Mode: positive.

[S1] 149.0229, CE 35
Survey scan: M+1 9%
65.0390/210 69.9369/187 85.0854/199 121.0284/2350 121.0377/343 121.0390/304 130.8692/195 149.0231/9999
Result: Peaks explained: 121.0284 C7H5O2+, 65.0390 C5H5+. The ion is C8H5O3+. (p = 1.00). Retention 27.7 min.

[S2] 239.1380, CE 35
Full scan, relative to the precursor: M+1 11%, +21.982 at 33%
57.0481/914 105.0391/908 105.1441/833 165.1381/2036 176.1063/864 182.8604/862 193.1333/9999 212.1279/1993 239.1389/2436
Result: Fragments: 193.1333 C11H17N2O+, 165.1381 C10H17N2+. The ion is C12H19N2O3+. (p = 0.98). Retention 27.8 min.
Candidates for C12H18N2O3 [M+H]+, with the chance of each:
- O=C(O)C1C2CNCC(C2)C2CCCC(=O)N21: 0.04
- 2-amino-6-(2-formyl-5-methylpyrrol-1-yl)hexanoic acid, Cc1ccc(C=O)n1CCCCC(N)C(=O)O (in silico): 0.04
- O=C(O)C1CC2(CN1)CC1(CCCC1)NC2=O: 0.03
- other: 0.89

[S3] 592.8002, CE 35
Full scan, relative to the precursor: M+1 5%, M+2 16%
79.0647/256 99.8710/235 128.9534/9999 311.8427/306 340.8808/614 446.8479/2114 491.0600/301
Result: No confident match or formula. Retention 27.8 min.

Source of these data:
Organism: Mus musculus
MS platform: Thermo Q Exactive Orbitrap
Material: placenta
Genotype: wild type
Method: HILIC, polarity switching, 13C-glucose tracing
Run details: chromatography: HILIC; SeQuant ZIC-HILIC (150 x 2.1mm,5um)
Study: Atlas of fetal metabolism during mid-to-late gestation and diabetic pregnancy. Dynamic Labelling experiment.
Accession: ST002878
